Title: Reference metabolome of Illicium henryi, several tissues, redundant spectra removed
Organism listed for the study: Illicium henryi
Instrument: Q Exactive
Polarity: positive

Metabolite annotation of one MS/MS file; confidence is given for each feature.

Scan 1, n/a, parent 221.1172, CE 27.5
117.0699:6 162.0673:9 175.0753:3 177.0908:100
The ion is C13H17O3+. Estimated probability 1.00.

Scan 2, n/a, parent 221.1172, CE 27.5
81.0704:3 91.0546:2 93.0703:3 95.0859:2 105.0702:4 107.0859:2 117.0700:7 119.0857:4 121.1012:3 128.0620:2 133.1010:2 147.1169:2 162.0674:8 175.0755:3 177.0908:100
The ion is C13H17O3+. Estimated probability 1.00.
Structure candidates, most likely first: COc1cc(CCC=O)cc2c1OC(C)C2 as [M+H]+ (0.17) | 2-methoxy-6-(oxiran-2-ylmethyl)-4-prop-2-enylphenol, C=CCc1cc(CC2CO2)c(O)c(OC)c1 as [M+H]+ (0.06) | 3-(2-hydroxy-3-methoxy-5-prop-2-enylphenyl)propane-1,2-diol, C=CCc1cc(CC(O)CO)c(O)c(OC)c1 as [M+H-H2O]+ (0.05) | other (0.72)

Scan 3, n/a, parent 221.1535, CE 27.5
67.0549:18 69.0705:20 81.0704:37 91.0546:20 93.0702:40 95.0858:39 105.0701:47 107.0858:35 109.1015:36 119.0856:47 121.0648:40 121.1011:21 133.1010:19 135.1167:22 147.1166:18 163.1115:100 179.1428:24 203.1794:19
The ion is C14H21O2+. Estimated probability 1.00.

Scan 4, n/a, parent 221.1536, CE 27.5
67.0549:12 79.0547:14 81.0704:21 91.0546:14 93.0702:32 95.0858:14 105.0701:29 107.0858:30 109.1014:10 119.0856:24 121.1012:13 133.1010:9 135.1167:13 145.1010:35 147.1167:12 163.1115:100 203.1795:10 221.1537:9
The ion is C14H21O2+. Estimated probability 1.00.

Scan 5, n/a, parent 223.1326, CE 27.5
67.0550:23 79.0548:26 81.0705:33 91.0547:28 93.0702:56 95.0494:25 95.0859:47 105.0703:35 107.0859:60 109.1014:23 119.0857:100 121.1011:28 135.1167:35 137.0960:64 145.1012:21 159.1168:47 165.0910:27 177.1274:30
The ion is C13H19O3+. Estimated probability 1.00.

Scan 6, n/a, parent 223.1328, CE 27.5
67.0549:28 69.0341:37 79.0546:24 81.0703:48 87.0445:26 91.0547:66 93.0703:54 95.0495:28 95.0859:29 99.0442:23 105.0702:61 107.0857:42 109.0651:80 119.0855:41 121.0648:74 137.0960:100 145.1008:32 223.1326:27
Likely formula C13H18O3 ([M+H]+, ion C13H19O3+). Estimated probability 0.78.

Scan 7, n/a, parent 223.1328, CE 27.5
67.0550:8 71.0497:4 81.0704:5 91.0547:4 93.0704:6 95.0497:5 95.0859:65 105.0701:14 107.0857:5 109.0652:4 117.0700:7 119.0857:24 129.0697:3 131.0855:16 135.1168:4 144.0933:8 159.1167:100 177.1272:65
Likely formula C13H18O3 ([M+H]+, ion C13H19O3+). Estimated probability 0.70.

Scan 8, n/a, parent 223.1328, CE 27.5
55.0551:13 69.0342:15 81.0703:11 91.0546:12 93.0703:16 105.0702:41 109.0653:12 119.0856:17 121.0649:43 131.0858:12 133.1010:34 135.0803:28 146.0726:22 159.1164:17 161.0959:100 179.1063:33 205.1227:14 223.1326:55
The ion is C13H19O3+. Estimated probability 1.00.

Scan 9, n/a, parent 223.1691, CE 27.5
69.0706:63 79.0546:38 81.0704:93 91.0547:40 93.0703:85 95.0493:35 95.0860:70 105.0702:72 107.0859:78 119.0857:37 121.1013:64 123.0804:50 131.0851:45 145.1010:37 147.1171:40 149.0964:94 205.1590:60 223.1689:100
The ion is C14H23O2+. Estimated probability 1.00.

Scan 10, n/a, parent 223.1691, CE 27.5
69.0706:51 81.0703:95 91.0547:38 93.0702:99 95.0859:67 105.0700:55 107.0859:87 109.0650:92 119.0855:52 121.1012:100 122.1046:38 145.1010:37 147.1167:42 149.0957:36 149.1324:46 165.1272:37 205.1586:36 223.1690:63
The ion is C14H23O2+. Estimated probability 1.00.

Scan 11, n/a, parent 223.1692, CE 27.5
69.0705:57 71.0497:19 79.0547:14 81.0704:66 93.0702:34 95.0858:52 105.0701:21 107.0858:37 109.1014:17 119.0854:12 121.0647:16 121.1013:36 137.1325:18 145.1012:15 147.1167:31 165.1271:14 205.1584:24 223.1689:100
The ion is C14H23O2+. Estimated probability 1.00.

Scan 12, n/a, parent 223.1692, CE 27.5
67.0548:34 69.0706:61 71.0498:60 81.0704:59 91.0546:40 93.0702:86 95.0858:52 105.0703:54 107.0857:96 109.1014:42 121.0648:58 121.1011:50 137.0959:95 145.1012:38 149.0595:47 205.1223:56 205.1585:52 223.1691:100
Likely formula C14H22O2 ([M+H]+, ion C14H23O2+). Estimated probability 0.78.

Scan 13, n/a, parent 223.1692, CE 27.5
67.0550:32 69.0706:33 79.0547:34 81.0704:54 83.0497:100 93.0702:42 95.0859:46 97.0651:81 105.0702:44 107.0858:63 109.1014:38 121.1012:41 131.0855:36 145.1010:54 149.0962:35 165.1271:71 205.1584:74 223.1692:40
The ion is C14H23O2+. Estimated probability 1.00.

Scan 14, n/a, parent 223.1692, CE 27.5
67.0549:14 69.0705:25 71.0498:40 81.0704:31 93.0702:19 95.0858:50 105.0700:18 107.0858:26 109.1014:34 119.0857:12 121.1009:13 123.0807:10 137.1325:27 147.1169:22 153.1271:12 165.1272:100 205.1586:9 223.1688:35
Likely formula C14H22O2 ([M+H]+, ion C14H23O2+). Estimated probability 0.85.
Structure candidates for C14H22O2 [M+H]+, most likely first: 1,7,7-trimethyl-3-(3-oxobutyl)bicyclo[2.2.1]heptan-2-one, CC(=O)CCC1C(=O)C2(C)CCC1C2(C)C (0.15) | 3-methyl-2-(3-oxobutyl)-6-prop-1-en-2-ylcyclohexan-1-one, C=C(C)C1CCC(C)C(CCC(C)=O)C1=O (0.08) | other (0.77)

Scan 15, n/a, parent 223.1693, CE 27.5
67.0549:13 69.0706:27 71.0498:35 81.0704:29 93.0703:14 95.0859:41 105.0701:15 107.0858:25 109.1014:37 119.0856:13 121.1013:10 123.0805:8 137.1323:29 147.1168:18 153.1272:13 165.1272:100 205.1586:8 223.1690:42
Likely formula C14H22O2 ([M+H]+, ion C14H23O2+). Estimated probability 0.85.
Structure candidates for C14H22O2 [M+H]+, most likely first: 1,7,7-trimethyl-3-(3-oxobutyl)bicyclo[2.2.1]heptan-2-one, CC(=O)CCC1C(=O)C2(C)CCC1C2(C)C (0.15) | 3-methyl-2-(3-oxobutyl)-6-prop-1-en-2-ylcyclohexan-1-one, C=C(C)C1CCC(C)C(CCC(C)=O)C1=O (0.08) | other (0.77)

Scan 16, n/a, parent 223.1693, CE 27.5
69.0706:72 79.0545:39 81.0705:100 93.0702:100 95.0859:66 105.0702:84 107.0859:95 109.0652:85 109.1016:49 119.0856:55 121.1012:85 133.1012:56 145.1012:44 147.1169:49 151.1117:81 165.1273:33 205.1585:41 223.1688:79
The ion is C14H23O2+. Estimated probability 1.00.

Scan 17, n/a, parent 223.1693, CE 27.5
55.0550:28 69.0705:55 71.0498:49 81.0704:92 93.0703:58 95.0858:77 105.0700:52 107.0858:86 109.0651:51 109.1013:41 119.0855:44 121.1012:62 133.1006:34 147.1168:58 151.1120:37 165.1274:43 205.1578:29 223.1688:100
The ion is C14H23O2+. Estimated probability 1.00.

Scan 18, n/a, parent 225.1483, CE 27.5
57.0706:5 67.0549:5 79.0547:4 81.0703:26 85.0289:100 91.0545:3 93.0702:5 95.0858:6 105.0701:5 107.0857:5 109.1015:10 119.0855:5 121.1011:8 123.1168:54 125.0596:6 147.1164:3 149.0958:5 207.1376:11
The ion is C13H21O3+. Estimated probability 1.00.

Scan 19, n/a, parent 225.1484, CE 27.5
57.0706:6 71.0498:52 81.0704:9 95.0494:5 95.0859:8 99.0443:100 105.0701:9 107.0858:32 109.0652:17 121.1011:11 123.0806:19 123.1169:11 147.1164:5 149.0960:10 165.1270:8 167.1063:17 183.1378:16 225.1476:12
The ion is C13H21O3+. Estimated probability 1.00.

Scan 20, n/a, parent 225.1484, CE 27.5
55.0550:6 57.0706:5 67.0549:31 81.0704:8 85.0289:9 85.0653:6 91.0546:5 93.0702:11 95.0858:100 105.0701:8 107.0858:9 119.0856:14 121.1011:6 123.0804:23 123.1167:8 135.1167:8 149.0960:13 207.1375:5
Likely formula C13H20O3 ([M+H]+, ion C13H21O3+). Estimated probability 0.89.

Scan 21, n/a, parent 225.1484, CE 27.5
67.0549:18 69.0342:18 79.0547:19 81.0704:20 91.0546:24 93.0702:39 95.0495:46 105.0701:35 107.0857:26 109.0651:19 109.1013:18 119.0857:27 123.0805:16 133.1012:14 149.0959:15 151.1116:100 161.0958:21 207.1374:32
Likely formula C13H20O3 ([M+H]+, ion C13H21O3+). Estimated probability 0.88.

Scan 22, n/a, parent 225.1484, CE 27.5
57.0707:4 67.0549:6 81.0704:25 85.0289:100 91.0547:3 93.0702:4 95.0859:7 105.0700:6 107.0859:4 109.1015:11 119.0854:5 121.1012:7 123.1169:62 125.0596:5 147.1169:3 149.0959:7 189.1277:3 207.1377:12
The ion is C13H21O3+. Estimated probability 1.00.

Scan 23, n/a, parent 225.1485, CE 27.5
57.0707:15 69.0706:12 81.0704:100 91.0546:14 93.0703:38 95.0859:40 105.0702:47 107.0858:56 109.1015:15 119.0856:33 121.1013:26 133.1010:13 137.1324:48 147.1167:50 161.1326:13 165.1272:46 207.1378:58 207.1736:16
Likely formula C13H20O3 ([M+H]+, ion C13H21O3+). Estimated probability 0.90.

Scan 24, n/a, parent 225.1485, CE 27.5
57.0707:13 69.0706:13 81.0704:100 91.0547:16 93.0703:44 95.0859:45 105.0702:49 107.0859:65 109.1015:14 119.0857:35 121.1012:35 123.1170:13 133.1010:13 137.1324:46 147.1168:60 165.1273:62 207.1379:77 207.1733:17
Likely formula C13H20O3 ([M+H]+, ion C13H21O3+). Estimated probability 0.90.

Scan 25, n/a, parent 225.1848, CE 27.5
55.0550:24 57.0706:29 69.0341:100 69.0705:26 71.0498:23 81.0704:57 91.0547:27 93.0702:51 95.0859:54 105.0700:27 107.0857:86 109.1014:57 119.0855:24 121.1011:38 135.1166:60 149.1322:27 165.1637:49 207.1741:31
The ion is C14H25O2+. Estimated probability 1.00.

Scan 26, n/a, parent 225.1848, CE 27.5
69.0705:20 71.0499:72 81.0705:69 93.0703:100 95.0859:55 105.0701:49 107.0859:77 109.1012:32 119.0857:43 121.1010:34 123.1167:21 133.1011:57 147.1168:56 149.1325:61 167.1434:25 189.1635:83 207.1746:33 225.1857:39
The ion is C14H25O2+. Estimated probability 1.00.

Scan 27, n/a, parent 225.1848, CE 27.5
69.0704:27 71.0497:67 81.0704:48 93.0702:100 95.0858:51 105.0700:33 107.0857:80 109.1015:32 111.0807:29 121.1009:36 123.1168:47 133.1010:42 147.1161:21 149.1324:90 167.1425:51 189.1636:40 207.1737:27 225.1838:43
The ion is C14H25O2+. Estimated probability 1.00.

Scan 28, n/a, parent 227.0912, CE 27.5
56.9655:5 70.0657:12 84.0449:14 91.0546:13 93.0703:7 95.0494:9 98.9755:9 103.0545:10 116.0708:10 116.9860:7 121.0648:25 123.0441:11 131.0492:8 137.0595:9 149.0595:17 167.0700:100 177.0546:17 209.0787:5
C11H15O5+ fits the precursor and fragments; [M+H]+ of C11H14O5. Structure not assigned.

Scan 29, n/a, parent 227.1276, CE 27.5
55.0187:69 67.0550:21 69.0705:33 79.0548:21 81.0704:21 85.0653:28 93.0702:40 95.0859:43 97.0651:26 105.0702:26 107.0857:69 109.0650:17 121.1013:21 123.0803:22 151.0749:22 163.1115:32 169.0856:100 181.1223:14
Likely formula C12H18O4 ([M+H]+, ion C12H19O4+). Estimated probability 0.91.
